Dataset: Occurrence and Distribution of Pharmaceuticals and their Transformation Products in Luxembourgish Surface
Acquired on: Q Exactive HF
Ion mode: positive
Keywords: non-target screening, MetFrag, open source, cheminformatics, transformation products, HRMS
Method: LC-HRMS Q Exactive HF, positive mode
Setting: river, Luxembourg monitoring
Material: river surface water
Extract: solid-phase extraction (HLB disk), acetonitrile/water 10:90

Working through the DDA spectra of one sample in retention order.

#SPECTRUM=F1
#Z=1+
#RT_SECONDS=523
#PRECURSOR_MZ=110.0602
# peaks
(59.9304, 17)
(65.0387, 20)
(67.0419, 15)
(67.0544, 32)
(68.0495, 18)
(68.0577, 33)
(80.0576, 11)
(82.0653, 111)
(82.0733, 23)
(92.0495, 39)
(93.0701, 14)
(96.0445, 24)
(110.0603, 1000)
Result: C6H8NO+; most likely C6H7NO as [M+H]+. No structure assigned. (p = 0.83).
Peak assignments: 110.0603 = precursor; 96.0445 = C5H6NO+ (loss of CH2); 92.0495 = C6H6N+ (loss of H2O); 82.0653 = C5H8N+ (loss of CO); 68.0495 = C4H6N+ (loss of C2H2O); 67.0544 = C5H7+ (loss of HNCO); 65.0387 = C5H5+ (loss of CH3NO)

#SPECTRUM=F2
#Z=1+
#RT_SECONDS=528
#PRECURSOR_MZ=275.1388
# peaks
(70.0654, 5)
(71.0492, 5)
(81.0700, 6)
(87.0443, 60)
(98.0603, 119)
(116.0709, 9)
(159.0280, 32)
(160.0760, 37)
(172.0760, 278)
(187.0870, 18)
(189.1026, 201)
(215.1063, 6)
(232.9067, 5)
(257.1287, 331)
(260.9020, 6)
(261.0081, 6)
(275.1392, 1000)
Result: C15H19N2O3+; most likely C15H18N2O3 as [M+H]+. No structure assigned. (p = 0.91).
Structure candidates for C15H18N2O3 [M+H]+, most likely first: O=C(O)CCCN1CCc2cccc3c2C1CNC3=O (14%); O=C(O)CCCN1CCC(c2nc3ccccc3o2)C1 (in silico) (8%); O=C(O)CCCN1CCC2(C1)C(=O)Nc1ccccc12 (in silico) (4%); none of these (74%)
Peak assignments: 275.1392 = precursor; 257.1287 = C15H17N2O2+ (loss of H2O); 189.1026 = C11H13N2O+ (loss of C4H6O2); 187.0870 = C11H11N2O+ (loss of C4H8O2); 172.0760 = C11H10NO+; 160.0760 = C10H10NO+; 98.0603 = C5H8NO+; 87.0443 = C4H7O2+

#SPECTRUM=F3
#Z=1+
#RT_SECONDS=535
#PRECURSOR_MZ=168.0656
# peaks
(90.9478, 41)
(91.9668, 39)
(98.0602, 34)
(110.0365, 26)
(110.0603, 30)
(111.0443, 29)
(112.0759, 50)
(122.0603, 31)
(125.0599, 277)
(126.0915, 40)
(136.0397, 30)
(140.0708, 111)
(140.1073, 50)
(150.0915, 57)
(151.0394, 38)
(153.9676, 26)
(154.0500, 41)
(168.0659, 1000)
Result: Ion formula C8H10NO3+; adduct and structure open. (p = 0.99).
Peak assignments: 168.0659 = precursor; 154.0500 = C7H8NO3+ (loss of CH2); 151.0394 = C8H7O3+ (loss of NH3); 140.0708 = C7H10NO2+ (loss of CO); 136.0397 = C7H6NO2+ (loss of CH4O); 125.0599 = C7H9O2+ (loss of HNCO); 122.0603 = C7H8NO+ (loss of CH2O2); 112.0759 = C6H10NO+ (loss of C2O2); 111.0443 = C6H7O2+ (loss of C2H3NO); 110.0603 = C6H8NO+ (loss of C2H2O2); 98.0602 = C5H8NO+ (loss of C3H2O2)

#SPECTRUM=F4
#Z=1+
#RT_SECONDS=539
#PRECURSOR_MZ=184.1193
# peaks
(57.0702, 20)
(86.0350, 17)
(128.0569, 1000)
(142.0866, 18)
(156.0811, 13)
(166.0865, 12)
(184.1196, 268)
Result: C7H14N5O+; most likely C7H13N5O as [M+H]+. No structure assigned. Class: Triazines. (p = 0.99).
Structure candidates for C7H13N5O [M+H]+, most likely first: Terbutylazine-desethyl-2-hydroxy, CC(C)(C)Nc1nc(N)nc(O)n1 (30%); none of these (70%)

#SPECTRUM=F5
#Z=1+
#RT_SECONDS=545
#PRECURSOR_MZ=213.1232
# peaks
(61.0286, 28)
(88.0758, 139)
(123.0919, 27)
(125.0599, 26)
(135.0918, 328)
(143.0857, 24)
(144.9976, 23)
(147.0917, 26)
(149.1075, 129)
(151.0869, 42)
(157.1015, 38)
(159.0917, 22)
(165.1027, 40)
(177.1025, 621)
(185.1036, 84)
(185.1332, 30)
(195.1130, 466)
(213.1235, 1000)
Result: C10H17N2O3+; most likely C10H16N2O3 as [M+H]+. No structure assigned. Class: Diazines. (p = 0.97).
Structure candidates for C10H16N2O3 [M+H]+, most likely first: Cc1cnc(C)c(CC(O)C(O)CO)n1 (in silico) (8%); 4-(5,6-dimethylpyrazin-2-yl)butane-1,2,3-triol, Cc1ncc(CC(O)C(O)CO)nc1C (7%); Cc1cnc(CC(O)C(O)CO)c(C)n1 (in silico) (4%); none of these (81%)
Peak assignments: 213.1235 = precursor; 195.1130 = C10H15N2O2+ (loss of H2O); 177.1025 = C10H13N2O+ (loss of 2 H2O); 165.1027 = C9H13N2O+ (loss of CH4O2); 151.0869 = C8H11N2O+ (loss of C2H6O2); 149.1075 = C9H13N2+ (loss of CH2O2 + H2O); 147.0917 = C9H11N2+ (loss of CH6O3); 135.0918 = C8H11N2+ (loss of C2H6O3); 125.0599 = C7H9O2+ (loss of C3H8N2O); 123.0919 = C7H11N2+ (loss of C3H6O3); 88.0758 = C4H10NO+; 61.0286 = C2H5O2+

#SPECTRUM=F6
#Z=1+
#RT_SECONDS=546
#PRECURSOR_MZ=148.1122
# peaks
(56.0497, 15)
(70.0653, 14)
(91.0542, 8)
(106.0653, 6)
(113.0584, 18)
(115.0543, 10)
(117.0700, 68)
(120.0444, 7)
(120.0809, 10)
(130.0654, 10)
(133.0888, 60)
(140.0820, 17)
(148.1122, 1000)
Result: Ion formula C10H14N+; adduct and structure open. (p = 1.00).
Peak assignments: 148.1122 = precursor; 120.0809 = C8H10N+ (loss of C2H4); 117.0700 = C9H9+ (loss of CH5N); 106.0653 = C7H8N+ (loss of C3H6); 91.0542 = C7H7+ (loss of C3H7N); 70.0653 = C4H8N+ (loss of C6H6); 56.0497 = C3H6N+ (loss of C7H8)

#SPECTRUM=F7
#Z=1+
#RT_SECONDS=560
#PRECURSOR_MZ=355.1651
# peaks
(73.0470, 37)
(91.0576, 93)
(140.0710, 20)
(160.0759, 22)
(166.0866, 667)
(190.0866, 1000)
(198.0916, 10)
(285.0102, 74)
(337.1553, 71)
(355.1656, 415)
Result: C20H23N2O4+; most likely C20H22N2O4 as [M+H]+. No structure assigned. (p = 0.88).
Structure candidates for C20H22N2O4 [M+H]+, most likely first: COc1ccc2c(c1)NC(=O)C21CCN2C(=O)C3=C(C)OCCC3CC21 (12%); none of these (88%)
Peak assignments: 355.1656 = precursor; 337.1553 = C20H21N2O3+ (loss of H2O); 190.0866 = C11H12NO2+; 166.0866 = C9H12NO2+

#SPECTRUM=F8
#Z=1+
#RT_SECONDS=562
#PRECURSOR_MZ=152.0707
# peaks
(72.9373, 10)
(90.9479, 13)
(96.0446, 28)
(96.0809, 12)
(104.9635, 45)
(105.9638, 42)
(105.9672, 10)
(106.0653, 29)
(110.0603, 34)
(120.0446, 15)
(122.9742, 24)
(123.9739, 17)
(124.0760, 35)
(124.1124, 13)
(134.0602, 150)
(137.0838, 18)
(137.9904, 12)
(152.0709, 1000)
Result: Ion formula C8H10NO2+; adduct and structure open. (p = 1.00).
Structure candidates for C8H9NO2 [M+H]+, most likely first: Acetaminophen, CC(=O)Nc1ccc(O)cc1 (6%); 2,6,7,8-tetrahydro-1,2-benzoxazin-5-one, O=C1CCCC2=C1C=CNO2 (4%); none of these (90%)
Peak assignments: 152.0709 = precursor; 134.0602 = C8H8NO+ (loss of H2O); 124.0760 = C7H10NO+ (loss of CO); 120.0446 = C7H6NO+ (loss of CH4O); 110.0603 = C6H8NO+ (loss of C2H2O); 106.0653 = C7H8N+ (loss of CH2O2); 96.0809 = C6H10N+ (loss of C2O2); 96.0446 = C5H6NO+ (loss of C3H4O)

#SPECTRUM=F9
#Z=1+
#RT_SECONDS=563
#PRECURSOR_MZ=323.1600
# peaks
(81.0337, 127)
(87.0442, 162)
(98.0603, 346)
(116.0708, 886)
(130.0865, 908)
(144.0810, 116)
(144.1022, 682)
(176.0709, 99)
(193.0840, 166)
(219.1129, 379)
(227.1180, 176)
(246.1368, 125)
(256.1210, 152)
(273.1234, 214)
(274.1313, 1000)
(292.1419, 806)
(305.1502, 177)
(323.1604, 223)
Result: C16H23N2O5+; most likely C16H22N2O5 as [M+H]+. No structure assigned. (p = 0.83).
Peak assignments: 323.1604 = precursor; 305.1502 = C16H21N2O4+ (loss of H2O); 292.1419 = C15H20N2O4+•; 274.1313 = C15H18N2O3+•; 273.1234 = C15H17N2O3+ (loss of CH6O2); 256.1210 = C15H16N2O2+•; 246.1368 = C14H18N2O2+•; 227.1180 = C14H15N2O+ (loss of C2H8O4); 219.1129 = C12H15N2O2+; 176.0709 = C10H10NO2+; 144.1022 = C7H14NO2+; 144.0810 = C10H10N+; 130.0865 = C6H12NO2+; 116.0708 = C5H10NO2+; 98.0603 = C5H8NO+; 87.0442 = C4H7O2+; 81.0337 = C5H5O+

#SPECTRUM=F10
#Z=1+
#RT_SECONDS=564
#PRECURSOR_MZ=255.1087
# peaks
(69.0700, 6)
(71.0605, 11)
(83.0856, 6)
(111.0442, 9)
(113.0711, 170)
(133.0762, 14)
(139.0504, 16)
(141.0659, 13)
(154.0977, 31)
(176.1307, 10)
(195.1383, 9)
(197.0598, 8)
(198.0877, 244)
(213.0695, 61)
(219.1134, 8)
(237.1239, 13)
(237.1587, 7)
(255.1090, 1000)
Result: C10H15N4O4+; most likely C10H14N4O4 as [M+H]+. No structure assigned. (p = 0.92).
Peak assignments: 255.1090 = precursor; 198.0877 = C8H12N3O3+ (loss of C2H3NO); 154.0977 = C7H12N3O+; 141.0659 = C6H9N2O2+; 139.0504 = C6H7N2O2+; 133.0762 = C8H9N2+; 113.0711 = C5H9N2O+; 71.0605 = C3H7N2+

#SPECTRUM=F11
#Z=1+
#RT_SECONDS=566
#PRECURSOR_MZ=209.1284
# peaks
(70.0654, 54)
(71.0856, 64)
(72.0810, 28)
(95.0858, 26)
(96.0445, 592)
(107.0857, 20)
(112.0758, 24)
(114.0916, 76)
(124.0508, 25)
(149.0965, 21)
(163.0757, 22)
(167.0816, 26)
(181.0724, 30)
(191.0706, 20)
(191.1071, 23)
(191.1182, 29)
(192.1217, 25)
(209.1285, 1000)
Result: Ion formula C11H17N2O2+; adduct and structure open. (p = 0.98).
Peak assignments: 209.1285 = precursor; 191.1182 = C11H15N2O+ (loss of H2O); 167.0816 = C8H11N2O2+ (loss of C3H6); 114.0916 = C6H12NO+ (loss of C5H5NO); 96.0445 = C5H6NO+; 95.0858 = C7H11+; 72.0810 = C4H10N+; 71.0856 = C5H11+; 70.0654 = C4H8N+

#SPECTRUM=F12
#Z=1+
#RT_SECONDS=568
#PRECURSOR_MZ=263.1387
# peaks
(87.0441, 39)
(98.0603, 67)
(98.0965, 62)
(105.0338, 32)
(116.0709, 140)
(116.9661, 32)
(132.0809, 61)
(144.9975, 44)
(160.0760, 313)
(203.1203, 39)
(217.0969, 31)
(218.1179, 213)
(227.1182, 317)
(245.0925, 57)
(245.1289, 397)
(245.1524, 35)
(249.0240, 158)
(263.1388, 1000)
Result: Ion formula probably C14H19N2O3+. (p = 0.88).
Peak assignments: 263.1388 = precursor; 245.1289 = C14H17N2O2+ (loss of H2O); 227.1182 = C14H15N2O+ (loss of 2 H2O); 218.1179 = C13H16NO2+ (loss of CH3NO); 217.0969 = C12H13N2O2+ (loss of C2H6O); 160.0760 = C10H10NO+; 132.0809 = C9H10N+; 116.0709 = C5H10NO2+; 105.0338 = C7H5O+; 98.0965 = C6H12N+; 98.0603 = C5H8NO+; 87.0441 = C4H7O2+

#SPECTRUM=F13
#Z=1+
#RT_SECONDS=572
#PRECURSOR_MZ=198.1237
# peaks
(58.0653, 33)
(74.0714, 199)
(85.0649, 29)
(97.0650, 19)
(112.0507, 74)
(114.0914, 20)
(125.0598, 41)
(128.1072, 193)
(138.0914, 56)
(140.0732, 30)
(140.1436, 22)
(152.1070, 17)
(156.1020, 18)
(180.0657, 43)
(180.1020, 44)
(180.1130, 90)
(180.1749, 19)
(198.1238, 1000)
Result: Ion formula probably C9H16N3O2+. (p = 0.69).
Peak assignments: 198.1238 = precursor; 180.1130 = C9H14N3O+ (loss of H2O); 156.1020 = C8H14NO2+ (loss of CH2N2); 138.0914 = C8H12NO+ (loss of CH4N2O); 128.1072 = C7H14NO+ (loss of C2H2N2O); 125.0598 = C7H9O2+ (loss of C2H7N3); 114.0914 = C6H12NO+ (loss of C3H4N2O); 112.0507 = C4H6N3O+ (loss of C5H10O); 97.0650 = C6H9O+; 85.0649 = C5H9O+; 58.0653 = C3H8N+

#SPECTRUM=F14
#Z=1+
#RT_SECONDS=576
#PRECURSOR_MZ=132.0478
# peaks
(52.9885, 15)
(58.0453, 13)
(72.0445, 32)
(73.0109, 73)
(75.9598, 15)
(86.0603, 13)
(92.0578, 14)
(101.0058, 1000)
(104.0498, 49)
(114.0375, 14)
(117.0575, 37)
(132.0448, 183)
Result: Ion formula C5H10NOS+; adduct and structure open. (p = 1.00).
Peak assignments: 101.0058 = C4H5OS+ (loss of CH5N); 73.0109 = C3H5S+ (loss of C2H5NO)

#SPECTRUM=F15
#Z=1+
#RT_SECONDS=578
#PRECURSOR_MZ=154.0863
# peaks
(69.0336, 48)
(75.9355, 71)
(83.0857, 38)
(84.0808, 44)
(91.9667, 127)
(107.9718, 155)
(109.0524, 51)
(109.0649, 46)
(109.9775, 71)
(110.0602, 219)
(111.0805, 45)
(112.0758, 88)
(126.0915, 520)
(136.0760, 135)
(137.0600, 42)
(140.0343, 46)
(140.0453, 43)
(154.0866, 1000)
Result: Ion formula C8H12NO2+; adduct and structure open. (p = 1.00).
Peak assignments: 154.0866 = precursor; 137.0600 = C8H9O2+ (loss of NH3); 136.0760 = C8H10NO+ (loss of H2O); 126.0915 = C7H12NO+ (loss of CO); 112.0758 = C6H10NO+ (loss of C2H2O); 111.0805 = C7H11O+ (loss of HNCO); 110.0602 = C6H8NO+ (loss of C2H4O); 109.0649 = C7H9O+ (loss of CH3NO); 84.0808 = C5H10N+ (loss of C3H2O2); 83.0857 = C6H11+ (loss of C2HNO2); 69.0336 = C4H5O+ (loss of C4H7NO)

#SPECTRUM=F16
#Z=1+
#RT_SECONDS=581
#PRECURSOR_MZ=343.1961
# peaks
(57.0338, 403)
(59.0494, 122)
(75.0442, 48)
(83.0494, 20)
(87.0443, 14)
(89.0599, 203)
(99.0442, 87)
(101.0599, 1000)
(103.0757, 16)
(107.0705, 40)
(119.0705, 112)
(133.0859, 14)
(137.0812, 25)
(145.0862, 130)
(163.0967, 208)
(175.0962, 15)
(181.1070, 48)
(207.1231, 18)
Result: C14H31O9+; most likely C14H30O9 as [M+H]+. No structure assigned. (p = 0.97).
Peak assignments: 181.1070 = C7H17O5+; 163.0967 = C7H15O4+; 145.0862 = C7H13O3+; 119.0705 = C5H11O3+; 107.0705 = C4H11O3+; 101.0599 = C5H9O2+; 99.0442 = C5H7O2+; 89.0599 = C4H9O2+; 75.0442 = C3H7O2+; 59.0494 = C3H7O+; 57.0338 = C3H5O+

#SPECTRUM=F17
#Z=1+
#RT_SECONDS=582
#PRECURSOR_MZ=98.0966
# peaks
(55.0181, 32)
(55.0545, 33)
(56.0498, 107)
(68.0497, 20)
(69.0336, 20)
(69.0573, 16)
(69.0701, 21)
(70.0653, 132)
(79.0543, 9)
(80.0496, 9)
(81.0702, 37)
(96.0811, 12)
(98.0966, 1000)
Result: Ion formula C6H12N+; adduct and structure open. (p = 1.00).
Peak assignments: 98.0966 = precursor; 81.0702 = C6H9+ (loss of NH3); 70.0653 = C4H8N+ (loss of C2H4); 69.0701 = C5H9+ (loss of CH3N); 68.0497 = C4H6N+ (loss of C2H6); 56.0498 = C3H6N+ (loss of C3H6); 55.0545 = C4H7+ (loss of C2H5N)

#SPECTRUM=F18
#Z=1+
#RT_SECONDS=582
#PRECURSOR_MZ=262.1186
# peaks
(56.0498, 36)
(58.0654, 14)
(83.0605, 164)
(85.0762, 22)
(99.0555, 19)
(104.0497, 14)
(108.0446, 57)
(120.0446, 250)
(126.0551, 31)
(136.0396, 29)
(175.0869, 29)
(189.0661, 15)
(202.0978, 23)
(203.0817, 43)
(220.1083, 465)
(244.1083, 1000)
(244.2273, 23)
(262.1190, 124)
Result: C13H16N3O3+; most likely C13H15N3O3 as [M+H]+. No structure assigned. Class: Azoles. (p = 0.98).
Structure candidates for C13H15N3O3 [M+H]+, most likely first: CC(=O)Nc1c(C)n(C)n(-c2cccc(O)c2)c1=O (in silico) (12%); CC(=O)Nc1c(C)n(C)n(-c2ccccc2O)c1=O (in silico) (5%); none of these (83%)
Peak assignments: 262.1190 = precursor; 244.1083 = C13H14N3O2+ (loss of H2O); 220.1083 = C11H14N3O2+ (loss of C2H2O); 203.0817 = C11H11N2O2+ (loss of C2H5NO); 120.0446 = C7H6NO+; 108.0446 = C6H6NO+; 83.0605 = C4H7N2+

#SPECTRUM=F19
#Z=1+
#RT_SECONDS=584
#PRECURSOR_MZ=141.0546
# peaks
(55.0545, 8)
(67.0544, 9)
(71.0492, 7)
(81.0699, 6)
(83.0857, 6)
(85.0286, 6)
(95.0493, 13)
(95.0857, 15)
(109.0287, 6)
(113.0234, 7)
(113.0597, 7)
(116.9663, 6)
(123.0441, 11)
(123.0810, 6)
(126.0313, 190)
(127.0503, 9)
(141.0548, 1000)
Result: C7H9O3+; most likely C7H8O3 as [M+H]+. No structure assigned. Class: Pyrans. (p = 0.99).
Structure candidates for C7H8O3 [M+H]+, most likely first: Ethyl maltol, CCc1occc(=O)c1O (38%); 3-ethyl-5-hydroxypyran-4-one, CCc1cocc(O)c1=O (9%); 2,6-dihydroxy-4-methylcyclohexa-2,5-dien-1-one, CC1C=C(O)C(=O)C(O)=C1 (5%); 3-Methoxycatechol, COc1cccc(O)c1O (4%); none of these (44%)
Peak assignments: 141.0548 = precursor; 126.0313 = C6H6O3+•; 123.0441 = C7H7O2+ (loss of H2O); 95.0493 = C6H7O+ (loss of CH2O2); 67.0544 = C5H7+ (loss of C2H2O3); 55.0545 = C4H7+ (loss of C3H2O3)

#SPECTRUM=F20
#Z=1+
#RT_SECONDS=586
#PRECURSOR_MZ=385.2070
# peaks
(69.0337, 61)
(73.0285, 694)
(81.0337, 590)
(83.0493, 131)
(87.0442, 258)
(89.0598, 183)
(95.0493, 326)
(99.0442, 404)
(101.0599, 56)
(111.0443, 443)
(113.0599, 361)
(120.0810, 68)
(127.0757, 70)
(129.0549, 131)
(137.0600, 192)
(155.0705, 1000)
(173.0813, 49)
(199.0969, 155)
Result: C16H33O10+; most likely C16H32O10 as [M+H]+. No structure assigned. (p = 0.93).
Peak assignments: 199.0969 = C10H15O4+; 173.0813 = C8H13O4+; 155.0705 = C8H11O3+; 137.0600 = C8H9O2+; 129.0549 = C6H9O3+; 127.0757 = C7H11O2+; 113.0599 = C6H9O2+; 111.0443 = C6H7O2+; 101.0599 = C5H9O2+; 99.0442 = C5H7O2+; 95.0493 = C6H7O+; 89.0598 = C4H9O2+; 87.0442 = C4H7O2+; 83.0493 = C5H7O+; 81.0337 = C5H5O+; 73.0285 = C3H5O2+; 69.0337 = C4H5O+
